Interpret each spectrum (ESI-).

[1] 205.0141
- [89.0397,8] [C7H5- loss of C3O5]
- [105.0346,12] [C7H5O- loss of C3O4]
- [133.0295,24] [C8H5O2- loss of C2O3]
- [149.0244,3] [C8H5O3- loss of C2O2]
- [161.0244,7] [C9H5O3- loss of CO2]
- [164.0715,2]
- [177.0192,45] [C9H5O4- loss of CO]
- [205.0141,100] [C10H5O5- precursor]
Result: Likely formula C10H6O5 ([M-H]-, ion C10H5O5-). Collision energy 27.5.
Candidates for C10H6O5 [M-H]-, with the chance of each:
  4,6,8-trihydroxynaphthalene-1,2-dione, O=C1C=C(O)c2cc(O)cc(O)c2C1=O 13%
  Flaviolin, O=C1C=C(O)c2c(O)cc(O)cc2C1=O 7%
  other 80%

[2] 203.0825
- [59.0137,6]
- [72.0090,25] [C2H2NO2- loss of C9H9N]
- [74.0247,31] [C2H4NO2- glycinate]
- [116.0506,100] [C8H6N- from *c1c[nH]c2ccccc12]
- [142.0661,27] [C10H8N- loss of CH3NO2]
- [159.0925,20] [C10H11N2- loss of CO2]
- [186.0561,4] [C11H8NO2- loss of NH3]
- [203.0824,79] [C11H11N2O2- precursor]
Result: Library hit: Tryptophan; C11H12N2O2; [M-H]-; NC(Cc1c[nH]c2ccccc12)C(=O)O. Class: Indoles and derivatives. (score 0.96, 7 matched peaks). Collision energy 27.5.

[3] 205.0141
- [89.0397,8] [C7H5- loss of C3O5]
- [105.0346,12] [C7H5O- loss of C3O4]
- [133.0295,23] [C8H5O2- loss of C2O3]
- [149.0245,3] [C8H5O3- loss of C2O2]
- [161.0243,8] [C9H5O3- loss of CO2]
- [177.0192,47] [C9H5O4- loss of CO]
- [205.0140,100] [C10H5O5- precursor]
Result: Likely formula C10H6O5 ([M-H]-, ion C10H5O5-). Collision energy 27.5.
Candidates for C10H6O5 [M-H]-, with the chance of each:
  4,6,8-trihydroxynaphthalene-1,2-dione, O=C1C=C(O)c2cc(O)cc(O)c2C1=O 13%
  Flaviolin, O=C1C=C(O)c2c(O)cc(O)cc2C1=O 7%
  other 80%

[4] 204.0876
- [58.0297,19] [C2H4NO- loss of C6H10O4]
- [59.0138,20] [C2H3O2- loss of C6H11NO3]
- [71.0138,9] [C3H3O2- loss of C5H11NO3]
- [72.9931,8] [C2HO3- loss of C6H13NO2]
- [85.0295,15] [C4H5O2- loss of C4H9NO3]
- [87.0088,7] [C3H3O3- loss of C5H11NO2]
- [88.0403,8] [C3H6NO2- loss of C5H8O3]
- [98.0611,6] [C5H8NO- loss of C3H6O4]
- [100.0404,13] [C4H6NO2- loss of C4H8O3]
- [111.0087,9] [C5H3O3- loss of C3H11NO2]
- [115.0036,9] [C4H3O4- loss of C4H11NO]
- [116.0717,13] [C5H10NO2- loss of C3H4O3]
- [125.0244,12] [C6H5O3- loss of C2H9NO2]
- [140.0717,23] [C7H10NO2- loss of CH2O2 + H2O]
- [158.0822,39] [C7H12NO3- loss of CH2O2]
- [160.0408,7]
- [186.0770,21] [C8H12NO4- loss of H2O]
- [204.0875,100] [C8H14NO5- precursor]
Result: Composition C8H14NO5-; not identified further. Collision energy 27.5.

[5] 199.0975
- [137.0972,7] [C9H13O- loss of CH2O3]
- [155.1077,100] [C9H15O2- loss of CO2]
- [199.0974,11] [C10H15O4- precursor]
Result: Likely formula C10H16O4 ([M-H]-, ion C10H15O4-). Collision energy 27.5.
Candidates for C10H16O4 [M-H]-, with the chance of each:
  2,7-dimethyloct-4-enedioic acid, CC(CC=CCC(C)C(=O)O)C(=O)O 11%
  2,6R-Dimethyl-2E-octen-1,8-dioic acid, CC(=CCCC(C)CC(=O)O)C(=O)O 7%
  other 82%
